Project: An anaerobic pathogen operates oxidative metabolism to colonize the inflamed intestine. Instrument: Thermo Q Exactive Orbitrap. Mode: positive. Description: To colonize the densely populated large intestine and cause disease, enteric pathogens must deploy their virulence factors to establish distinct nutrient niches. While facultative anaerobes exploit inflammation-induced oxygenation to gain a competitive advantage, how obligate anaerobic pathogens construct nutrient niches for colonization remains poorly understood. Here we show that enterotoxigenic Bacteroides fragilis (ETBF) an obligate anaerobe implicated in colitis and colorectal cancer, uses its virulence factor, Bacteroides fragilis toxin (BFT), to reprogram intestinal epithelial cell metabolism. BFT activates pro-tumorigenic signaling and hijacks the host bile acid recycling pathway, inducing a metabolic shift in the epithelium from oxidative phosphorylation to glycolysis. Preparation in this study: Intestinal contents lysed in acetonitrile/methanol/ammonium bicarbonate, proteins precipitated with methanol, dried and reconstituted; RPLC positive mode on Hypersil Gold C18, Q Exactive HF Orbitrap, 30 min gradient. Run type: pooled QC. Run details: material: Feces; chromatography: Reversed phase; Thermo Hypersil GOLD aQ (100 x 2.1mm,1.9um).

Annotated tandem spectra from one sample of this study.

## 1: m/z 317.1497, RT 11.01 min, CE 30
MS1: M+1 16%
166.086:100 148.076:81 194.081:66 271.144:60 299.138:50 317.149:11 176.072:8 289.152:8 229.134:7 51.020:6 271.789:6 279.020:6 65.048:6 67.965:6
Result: The ion is C17H21N2O4+.
Assigned peaks: 317.149 C17H21N2O4+ (precursor); 299.138 C17H19N2O3+; 271.144 C16H19N2O2+; 229.134 C14H17N2O+; 194.081 C10H12NO3+; 176.072 C10H10NO2+; 166.086 C9H12NO2+; 148.076 C9H10NO+

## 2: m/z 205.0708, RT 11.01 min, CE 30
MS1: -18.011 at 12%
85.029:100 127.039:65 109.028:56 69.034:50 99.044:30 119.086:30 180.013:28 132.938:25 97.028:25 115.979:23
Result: The ion is C8H13O6+.
Assigned peaks: 127.039 C6H7O3+; 109.028 C6H5O2+; 99.044 C5H7O2+; 97.028 C5H5O2+; 85.029 C4H5O2+; 69.034 C4H5O+

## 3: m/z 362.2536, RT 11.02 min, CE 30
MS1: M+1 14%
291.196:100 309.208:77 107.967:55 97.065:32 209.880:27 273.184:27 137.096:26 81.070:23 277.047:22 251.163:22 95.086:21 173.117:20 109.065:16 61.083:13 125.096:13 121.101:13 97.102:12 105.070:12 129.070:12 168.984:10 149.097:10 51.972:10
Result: C18H36NO6+; most likely C18H32O6 as [M+NH4]+. No structure assigned.
Assigned peaks: 291.196 C18H27O3+; 251.163 C15H23O3+; 173.117 C9H17O3+; 149.097 C10H13O+; 137.096 C9H13O+; 129.070 C10H9+; 125.096 C8H13O+; 121.101 C9H13+; 109.065 C7H9O+; 105.070 C8H9+; 97.102 C7H13+; 97.065 C6H9O+; 95.086 C7H11+; 81.070 C6H9+

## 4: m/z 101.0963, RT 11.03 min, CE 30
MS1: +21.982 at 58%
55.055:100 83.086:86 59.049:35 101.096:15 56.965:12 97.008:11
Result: C6H13O+; most likely C6H12O as [M+H]+. No structure assigned.
Assigned peaks: 101.096 C6H13O+ (precursor); 83.086 C6H11+; 59.049 C3H7O+; 55.055 C4H7+

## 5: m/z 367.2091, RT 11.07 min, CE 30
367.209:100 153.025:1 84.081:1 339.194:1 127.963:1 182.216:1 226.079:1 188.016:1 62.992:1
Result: No confident match or formula.

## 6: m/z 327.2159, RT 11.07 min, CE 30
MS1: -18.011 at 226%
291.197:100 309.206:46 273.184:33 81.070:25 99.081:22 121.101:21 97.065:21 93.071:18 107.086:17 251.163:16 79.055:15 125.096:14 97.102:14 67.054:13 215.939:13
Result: The ion is C18H31O5+.
Assigned peaks: 309.206 C18H29O4+; 291.197 C18H27O3+; 273.184 C18H25O2+; 125.096 C8H13O+; 121.101 C9H13+; 107.086 C8H11+; 99.081 C6H11O+; 97.102 C7H13+; 97.065 C6H9O+; 93.071 C7H9+; 81.070 C6H9+; 79.055 C6H7+; 67.054 C5H7+

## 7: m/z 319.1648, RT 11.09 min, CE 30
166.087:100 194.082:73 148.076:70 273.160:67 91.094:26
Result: C17H23N2O4+; most likely C17H22N2O4 as [M+H]+. No structure assigned.
Assigned peaks: 273.160 C16H21N2O2+; 166.087 C9H12NO2+; 148.076 C9H10NO+

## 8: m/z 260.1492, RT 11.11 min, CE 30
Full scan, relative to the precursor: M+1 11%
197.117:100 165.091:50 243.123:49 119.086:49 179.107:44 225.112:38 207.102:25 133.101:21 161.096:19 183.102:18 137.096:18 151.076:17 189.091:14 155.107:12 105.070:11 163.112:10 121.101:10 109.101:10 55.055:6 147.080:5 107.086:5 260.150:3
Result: The ion is C12H22NO5+.
Assigned peaks: 260.150 C12H22NO5+ (precursor); 243.123 C12H19O5+; 225.112 C12H17O4+; 207.102 C12H15O3+; 197.117 C11H17O3+; 189.091 C12H13O2+; 183.102 C10H15O3+; 179.107 C11H15O2+; 165.091 C10H13O2+; 163.112 C11H15O+; 161.096 C11H13O+; 155.107 C9H15O2+; 151.076 C9H11O2+; 147.080 C10H11O+; 137.096 C9H13O+; 133.101 C10H13+; 121.101 C9H13+; 119.086 C9H11+; 109.101 C8H13+; 107.086 C8H11+; 105.070 C8H9+; 55.055 C4H7+

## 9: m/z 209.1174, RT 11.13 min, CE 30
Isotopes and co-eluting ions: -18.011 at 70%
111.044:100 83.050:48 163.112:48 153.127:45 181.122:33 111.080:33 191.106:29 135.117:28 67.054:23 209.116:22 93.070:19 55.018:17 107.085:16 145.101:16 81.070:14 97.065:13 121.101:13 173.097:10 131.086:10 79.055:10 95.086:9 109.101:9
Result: The ion is C12H17O3+. Possibly formed in the source.
Assigned peaks: 209.116 C12H17O3+ (precursor); 191.106 C12H15O2+; 181.122 C11H17O2+; 173.097 C12H13O+; 163.112 C11H15O+; 153.127 C10H17O+; 145.101 C11H13+; 135.117 C10H15+; 131.086 C10H11+; 121.101 C9H13+; 111.080 C7H11O+; 111.044 C6H7O2+; 109.101 C8H13+; 107.085 C8H11+; 97.065 C6H9O+; 95.086 C7H11+; 93.070 C7H9+; 83.050 C5H7O+; 81.070 C6H9+; 79.055 C6H7+; 67.054 C5H7+; 55.018 C3H3O+

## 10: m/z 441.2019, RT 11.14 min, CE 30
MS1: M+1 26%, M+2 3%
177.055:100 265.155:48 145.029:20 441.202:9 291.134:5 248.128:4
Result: Tentative: Diferuloyl putrescine (C24H28N2O6, [M+H]+), C(CCCNC(=O)C=Cc1ccc(O)c(OC)c1)NC(=O)C=Cc1ccc(O)c(OC)c1, or a close isomer.
Assigned peaks: 441.202 C24H29N2O6+ (precursor); 291.134 C15H19N2O4+; 265.155 C14H21N2O3+; 248.128 C14H18NO3+; 177.055 C10H9O3+; 145.029 C9H5O2+

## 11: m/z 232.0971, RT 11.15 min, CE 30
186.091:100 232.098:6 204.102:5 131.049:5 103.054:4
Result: The ion is C13H14NO3+. Likely class: Carboxylic acids and derivatives.
Assigned peaks: 232.098 C13H14NO3+ (precursor); 204.102 C12H14NO2+; 186.091 C12H12NO+; 131.049 C9H7O+; 103.054 C8H7+
Candidates for C13H13NO3 [M+H]+, with the chance of each: 2-(furan-2-ylamino)-3-phenylpropanoic acid, O=C(O)C(Cc1ccccc1)Nc1ccco1 (0.08); O=C(O)C(Cc1ccccc1)N1CC=CC1=O (in silico) (0.04); not listed (0.88)

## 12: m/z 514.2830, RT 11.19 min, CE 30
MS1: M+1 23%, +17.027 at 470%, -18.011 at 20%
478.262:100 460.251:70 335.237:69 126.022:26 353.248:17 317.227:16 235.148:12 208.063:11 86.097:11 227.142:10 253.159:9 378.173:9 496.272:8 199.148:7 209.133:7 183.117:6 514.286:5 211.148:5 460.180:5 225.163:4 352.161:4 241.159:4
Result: The ion is C26H44NO7S+. Likely class: Steroids and steroid derivatives.
Assigned peaks: 514.286 C26H44NO7S+ (precursor); 496.272 C26H42NO6S+; 478.262 C26H40NO5S+; 460.251 C26H38NO4S+; 353.248 C24H33O2+; 335.237 C24H31O+; 317.227 C24H29+; 253.159 C18H21O+; 235.148 C18H19+; 227.142 C16H19O+; 225.163 C17H21+; 211.148 C16H19+; 209.133 C16H17+; 208.063 C7H14NO4S+; 199.148 C15H19+; 183.117 C14H15+; 126.022 C2H8NO3S+; 86.097 C5H12N+

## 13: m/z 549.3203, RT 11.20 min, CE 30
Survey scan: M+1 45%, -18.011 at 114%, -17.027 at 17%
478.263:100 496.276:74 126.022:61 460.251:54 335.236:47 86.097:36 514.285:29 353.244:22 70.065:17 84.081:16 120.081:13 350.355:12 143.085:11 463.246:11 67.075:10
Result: C26H49N2O8S+; most likely C26H45NO8S as [M+NH4]+. No structure assigned.
Assigned peaks: 514.285 C26H44NO7S+; 478.263 C26H40NO5S+; 460.251 C26H38NO4S+; 353.244 C19H33N2O4+; 143.085 C11H11+; 126.022 C2H8NO3S+; 120.081 C8H10N+; 86.097 C5H12N+; 84.081 C5H10N+; 70.065 C4H8N+
Candidates for C26H45NO8S [M+NH4]+, with the chance of each: CC(CCC(=O)NCCS(=O)(=O)O)C1CCC2(O)C3C(O)CC4CC(O)CC(O)C4(C)C3CCC12C (0.09); CC(CCC(=O)NCCS(=O)(=O)O)C1CCC2C3C(O)CC4C(O)C(O)CCC4(C)C3CC(O)C12C (0.05); CC(CCC(=O)NCCS(=O)(=O)O)C1CCC2C3C(O)C(O)C4CC(O)C(O)CC4(C)C3CCC12C (in silico) (0.04); not listed (0.82)

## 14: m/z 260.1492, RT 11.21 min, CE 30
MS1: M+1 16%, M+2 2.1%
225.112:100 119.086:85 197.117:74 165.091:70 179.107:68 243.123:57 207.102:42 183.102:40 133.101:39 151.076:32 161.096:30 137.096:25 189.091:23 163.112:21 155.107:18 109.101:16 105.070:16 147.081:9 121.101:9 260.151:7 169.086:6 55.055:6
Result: The ion is C12H22NO5+.
Assigned peaks: 260.151 C12H22NO5+ (precursor); 243.123 C12H19O5+; 225.112 C12H17O4+; 207.102 C12H15O3+; 197.117 C11H17O3+; 189.091 C12H13O2+; 183.102 C10H15O3+; 179.107 C11H15O2+; 169.086 C9H13O3+; 165.091 C10H13O2+; 163.112 C11H15O+; 161.096 C11H13O+; 155.107 C9H15O2+; 151.076 C9H11O2+; 147.081 C10H11O+; 137.096 C9H13O+; 133.101 C10H13+; 121.101 C9H13+; 119.086 C9H11+; 109.101 C8H13+; 105.070 C8H9+; 55.055 C4H7+

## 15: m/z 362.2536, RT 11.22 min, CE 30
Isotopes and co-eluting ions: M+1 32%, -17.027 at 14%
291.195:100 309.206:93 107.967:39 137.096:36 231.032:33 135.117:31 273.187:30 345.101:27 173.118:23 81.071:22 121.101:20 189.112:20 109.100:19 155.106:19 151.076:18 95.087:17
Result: C18H36NO6+; most likely C18H32O6 as [M+NH4]+. No structure assigned.
Assigned peaks: 309.206 C18H29O4+; 291.195 C18H27O3+; 189.112 C9H17O4+; 173.118 C9H17O3+; 155.106 C9H15O2+; 151.076 C9H11O2+; 137.096 C9H13O+; 135.117 C10H15+; 121.101 C9H13+; 95.087 C7H11+; 81.071 C6H9+

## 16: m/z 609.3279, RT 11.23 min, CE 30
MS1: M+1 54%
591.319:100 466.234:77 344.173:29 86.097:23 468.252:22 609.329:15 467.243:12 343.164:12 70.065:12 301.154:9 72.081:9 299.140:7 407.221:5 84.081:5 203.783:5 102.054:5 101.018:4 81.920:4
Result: C33H45N4O7+; most likely C33H44N4O7 as [M+H]+. No structure assigned. Likely class: Tetrapyrroles and derivatives.
Assigned peaks: 609.329 C33H45N4O7+ (precursor); 591.319 C33H43N4O6+; 468.252 C28H36O6+•; 467.243 C28H35O6+; 466.234 C26H32N3O5+; 407.221 C26H31O4+; 344.173 C19H24N2O4+•; 299.140 C17H19N2O3+; 102.054 C4H8NO2+; 86.097 C5H12N+; 84.081 C5H10N+; 72.081 C4H10N+; 70.065 C4H8N+

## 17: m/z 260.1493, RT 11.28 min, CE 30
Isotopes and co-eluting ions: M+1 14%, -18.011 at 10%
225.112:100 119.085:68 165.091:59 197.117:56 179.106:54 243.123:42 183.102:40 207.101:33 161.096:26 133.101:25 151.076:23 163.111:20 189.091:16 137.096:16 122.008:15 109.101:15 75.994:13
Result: The ion is C12H22NO5+.
Assigned peaks: 243.123 C12H19O5+; 225.112 C12H17O4+; 197.117 C11H17O3+; 189.091 C12H13O2+; 183.102 C10H15O3+; 179.106 C11H15O2+; 165.091 C10H13O2+; 163.111 C11H15O+; 161.096 C11H13O+; 151.076 C9H11O2+; 137.096 C9H13O+; 133.101 C10H13+; 119.085 C9H11+; 109.101 C8H13+

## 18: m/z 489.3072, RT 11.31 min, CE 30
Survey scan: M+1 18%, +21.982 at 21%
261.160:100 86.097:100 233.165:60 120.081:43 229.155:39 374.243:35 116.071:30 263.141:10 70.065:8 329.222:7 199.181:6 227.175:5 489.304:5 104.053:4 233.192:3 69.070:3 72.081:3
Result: C26H41N4O5+; most likely C26H40N4O5 as [M+H]+. No structure assigned.
Assigned peaks: 489.304 C26H41N4O5+ (precursor); 374.243 C21H32N3O3+; 329.222 C20H29N2O2+; 261.160 C15H21N2O2+; 233.165 C14H21N2O+; 229.155 C11H21N2O3+; 227.175 C12H23N2O2+; 199.181 C11H23N2O+; 120.081 C8H10N+; 116.071 C5H10NO2+; 86.097 C5H12N+; 70.065 C4H8N+
Candidates for C26H40N4O5 [M+H]+, with the chance of each: CCC(C)C(N)C(=O)NC(Cc1ccccc1)C(=O)NC(C(=O)N1CCCC1C(=O)O)C(C)CC (in silico) (0.09); CCC(C)C(N)C(=O)NC(Cc1ccccc1)C(=O)NC(CC(C)C)C(=O)N1CCCC1C(=O)O (in silico) (0.03); CCC(C)C(NC(=O)C(Cc1ccccc1)NC(=O)C(N)CC(C)C)C(=O)N1CCCC1C(=O)O (in silico) (0.03); not listed (0.85)

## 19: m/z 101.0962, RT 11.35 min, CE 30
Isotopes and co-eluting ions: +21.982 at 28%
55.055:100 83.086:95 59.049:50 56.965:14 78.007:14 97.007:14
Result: C6H13O+; most likely C6H12O as [M+H]+. No structure assigned.
Assigned peaks: 83.086 C6H11+; 59.049 C3H7O+; 55.055 C4H7+
Candidates for C6H12O [M+H]+, with the chance of each: Ethyl isopropyl ketone, CCC(=O)C(C)C (0.12); Methyl isobutyl ketone, CC(=O)CC(C)C (0.03); not listed (0.85)

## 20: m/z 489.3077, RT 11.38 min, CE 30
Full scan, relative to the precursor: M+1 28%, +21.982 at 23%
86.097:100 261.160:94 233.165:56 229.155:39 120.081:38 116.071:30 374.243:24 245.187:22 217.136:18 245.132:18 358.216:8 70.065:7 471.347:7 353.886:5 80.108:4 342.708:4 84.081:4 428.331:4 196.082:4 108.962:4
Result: C26H41N4O5+; most likely C26H40N4O5 as [M+H]+. No structure assigned. Likely class: Polypeptides.
Assigned peaks: 374.243 C21H32N3O3+; 358.216 C25H28NO+; 261.160 C15H21N2O2+; 245.187 C12H25N2O3+; 245.132 C19H17+; 233.165 C14H21N2O+; 229.155 C11H21N2O3+; 120.081 C8H10N+; 116.071 C5H10NO2+; 86.097 C5H12N+; 84.081 C5H10N+; 70.065 C4H8N+
Candidates for C26H40N4O5 [M+H]+, with the chance of each: CCC(C)C(N)C(=O)NC(Cc1ccccc1)C(=O)NC(C(=O)N1CCCC1C(=O)O)C(C)CC (in silico) (0.09); CCC(C)C(N)C(=O)NC(Cc1ccccc1)C(=O)NC(CC(C)C)C(=O)N1CCCC1C(=O)O (in silico) (0.03); CCC(C)C(NC(=O)C(Cc1ccccc1)NC(=O)C(N)CC(C)C)C(=O)N1CCCC1C(=O)O (in silico) (0.03); not listed (0.85)

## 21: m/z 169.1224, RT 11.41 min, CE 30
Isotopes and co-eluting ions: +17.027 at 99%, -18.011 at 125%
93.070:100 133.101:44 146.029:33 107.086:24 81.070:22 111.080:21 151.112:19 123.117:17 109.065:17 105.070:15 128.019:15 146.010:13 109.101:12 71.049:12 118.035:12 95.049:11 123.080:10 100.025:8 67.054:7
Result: C10H17O2+; most likely C10H16O2 as [M+H]+. No structure assigned. Likely class: Lactones.
Assigned peaks: 151.112 C10H15O+; 133.101 C10H13+; 123.117 C9H15+; 123.080 C8H11O+; 111.080 C7H11O+; 109.101 C8H13+; 109.065 C7H9O+; 107.086 C8H11+; 105.070 C8H9+; 95.049 C6H7O+; 93.070 C7H9+; 81.070 C6H9+; 71.049 C4H7O+; 67.054 C5H7+

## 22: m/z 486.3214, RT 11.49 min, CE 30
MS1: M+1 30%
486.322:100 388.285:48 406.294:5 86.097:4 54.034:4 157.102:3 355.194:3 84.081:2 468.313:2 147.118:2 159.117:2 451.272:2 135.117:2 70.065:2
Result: Tentative composition C29H44NO5+.
Assigned peaks: 486.322 C29H44NO5+ (precursor); 406.294 C24H40NO4+; 388.285 C24H38NO3+; 159.117 C12H15+; 157.102 C12H13+; 147.118 C11H15+; 86.097 C5H12N+; 84.081 C5H10N+; 54.034 C3H4N+

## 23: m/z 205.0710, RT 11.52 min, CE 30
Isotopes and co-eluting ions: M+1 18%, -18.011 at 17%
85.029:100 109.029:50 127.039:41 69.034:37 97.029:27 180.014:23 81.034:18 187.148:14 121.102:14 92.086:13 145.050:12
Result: The ion is C8H13O6+.
Assigned peaks: 145.050 C6H9O4+; 127.039 C6H7O3+; 109.029 C6H5O2+; 97.029 C5H5O2+; 85.029 C4H5O2+; 81.034 C5H5O+; 69.034 C4H5O+

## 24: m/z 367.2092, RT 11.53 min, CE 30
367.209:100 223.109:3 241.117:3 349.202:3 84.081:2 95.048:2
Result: Unknown.

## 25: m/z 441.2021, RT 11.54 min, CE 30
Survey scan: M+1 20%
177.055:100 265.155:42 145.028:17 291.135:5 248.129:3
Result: C24H28N2O6, [M+H]+: Diferuloyl putrescine or an isomer (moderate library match). COc1cc(C=CC(=O)NCCCCNC(=O)C=Cc2ccc(O)c(OC)c2)ccc1O.
Assigned peaks: 291.135 C15H19N2O4+; 265.155 C14H21N2O3+; 177.055 C10H9O3+; 145.028 C9H5O2+
